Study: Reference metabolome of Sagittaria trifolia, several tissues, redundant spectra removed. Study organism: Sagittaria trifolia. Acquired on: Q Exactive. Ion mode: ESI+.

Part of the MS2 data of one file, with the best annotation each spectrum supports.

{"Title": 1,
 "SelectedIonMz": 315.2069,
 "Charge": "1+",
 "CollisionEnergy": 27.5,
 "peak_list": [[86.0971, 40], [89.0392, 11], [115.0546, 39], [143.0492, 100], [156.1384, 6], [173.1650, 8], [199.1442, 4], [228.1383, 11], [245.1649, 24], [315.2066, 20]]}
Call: C19H27N2O2+; most likely C19H26N2O2 as [M+H]+. No structure assigned. (p = 0.79).
Assigned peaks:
86.0971 = C5H12N+
89.0392 = C7H5+
115.0546 = C9H7+
143.0492 = C10H7O+
156.1384 = C9H18NO+
173.1650 = C9H21N2O+
199.1442 = C10H19N2O2+
228.1383 = C15H18NO+ (C4H9NO lost)
245.1649 = C15H21N2O+ (C4H6O lost)
315.2066 = C19H27N2O2+ precursor

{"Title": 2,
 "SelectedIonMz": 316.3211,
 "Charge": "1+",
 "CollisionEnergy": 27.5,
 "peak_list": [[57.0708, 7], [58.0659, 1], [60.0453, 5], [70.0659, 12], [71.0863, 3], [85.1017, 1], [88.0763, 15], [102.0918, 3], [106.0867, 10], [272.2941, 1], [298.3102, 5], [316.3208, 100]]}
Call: Composition C19H42NO2+; not identified further. (p = 1.00).
Assigned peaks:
57.0708 = C4H9+
71.0863 = C5H11+
85.1017 = C6H13+
298.3102 = C19H40NO+ (H2O lost)
316.3208 = C19H42NO2+ precursor

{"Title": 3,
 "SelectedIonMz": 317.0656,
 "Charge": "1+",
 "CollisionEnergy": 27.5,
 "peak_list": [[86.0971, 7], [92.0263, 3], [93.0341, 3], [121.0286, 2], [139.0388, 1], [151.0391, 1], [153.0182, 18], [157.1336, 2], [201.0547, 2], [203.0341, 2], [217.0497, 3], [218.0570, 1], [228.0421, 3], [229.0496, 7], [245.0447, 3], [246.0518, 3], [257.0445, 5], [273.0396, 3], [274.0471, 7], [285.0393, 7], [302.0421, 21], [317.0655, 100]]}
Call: C16H12O7, seen as [M+H]+. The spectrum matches Isorhamnetin, COc1cc(-c2oc3cc(O)cc(O)c3c(=O)c2O)ccc1O (MSI level 2). Ambiguous: Tamarixetin (COc1ccc(-c2oc3cc(O)cc(O)c3c(=O)c2O)cc1O) fits too. Compound class: Phenylpropanoids and polyketides / Flavonoids.
Assigned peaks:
92.0263 = C6H4O+•
93.0341 = C6H5O+
121.0286 = C7H5O2+
139.0388 = C7H7O3+
151.0391 = C8H7O3+
153.0182 = C7H5O4+
201.0547 = C12H9O3+
203.0341 = C11H7O4+
217.0497 = C12H9O4+
228.0421 = C13H8O4+•
229.0496 = C13H9O4+ (C3H4O3 lost)
245.0447 = C13H9O5+ (C3H4O2 lost)
246.0518 = C13H10O5+•
257.0445 = C14H9O5+ (C2H4O2 lost)
273.0396 = C14H9O6+ (C2H4O lost)
274.0471 = C14H10O6+•
285.0393 = C15H9O6+ (CH4O lost)
302.0421 = C15H10O7+•
317.0655 = C16H13O7+ precursor

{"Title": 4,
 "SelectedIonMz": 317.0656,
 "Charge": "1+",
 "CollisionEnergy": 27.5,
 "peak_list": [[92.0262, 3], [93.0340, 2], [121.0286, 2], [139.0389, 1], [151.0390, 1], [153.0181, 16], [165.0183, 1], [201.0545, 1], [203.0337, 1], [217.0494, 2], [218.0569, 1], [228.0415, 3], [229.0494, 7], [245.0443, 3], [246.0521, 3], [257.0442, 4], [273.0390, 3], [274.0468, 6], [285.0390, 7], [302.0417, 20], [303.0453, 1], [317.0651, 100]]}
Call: Composition C16H13O7+; not identified further. Class: Flavonoids. (p = 1.00).
Assigned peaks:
92.0262 = C6H4O+•
93.0340 = C6H5O+
121.0286 = C7H5O2+
139.0389 = C7H7O3+
151.0390 = C8H7O3+
153.0181 = C7H5O4+
165.0183 = C8H5O4+
201.0545 = C12H9O3+
203.0337 = C11H7O4+
217.0494 = C12H9O4+
228.0415 = C13H8O4+•
229.0494 = C13H9O4+ (C3H4O3 lost)
245.0443 = C13H9O5+ (C3H4O2 lost)
246.0521 = C13H10O5+•
257.0442 = C14H9O5+ (C2H4O2 lost)
273.0390 = C14H9O6+ (C2H4O lost)
274.0468 = C14H10O6+•
285.0390 = C15H9O6+ (CH4O lost)
302.0417 = C15H10O7+•
317.0651 = C16H13O7+ precursor

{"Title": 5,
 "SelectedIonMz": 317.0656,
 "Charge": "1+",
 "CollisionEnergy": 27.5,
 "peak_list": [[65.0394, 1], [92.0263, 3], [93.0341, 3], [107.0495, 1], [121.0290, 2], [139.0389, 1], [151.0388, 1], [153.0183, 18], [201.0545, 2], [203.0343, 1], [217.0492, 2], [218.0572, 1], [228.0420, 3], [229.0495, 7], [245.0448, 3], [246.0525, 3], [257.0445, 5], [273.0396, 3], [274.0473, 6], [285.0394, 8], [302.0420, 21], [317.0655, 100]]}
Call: Composition C16H13O7+; not identified further. Class: Flavonoids. (p = 1.00).
Assigned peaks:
65.0394 = C5H5+
92.0263 = C6H4O+•
93.0341 = C6H5O+
107.0495 = C7H7O+
121.0290 = C7H5O2+
139.0389 = C7H7O3+
151.0388 = C8H7O3+
153.0183 = C7H5O4+
201.0545 = C12H9O3+
203.0343 = C11H7O4+
217.0492 = C12H9O4+
228.0420 = C13H8O4+•
229.0495 = C13H9O4+ (C3H4O3 lost)
245.0448 = C13H9O5+ (C3H4O2 lost)
246.0525 = C13H10O5+•
257.0445 = C14H9O5+ (C2H4O2 lost)
273.0396 = C14H9O6+ (C2H4O lost)
274.0473 = C14H10O6+•
285.0394 = C15H9O6+ (CH4O lost)
302.0420 = C15H10O7+•
317.0655 = C16H13O7+ precursor
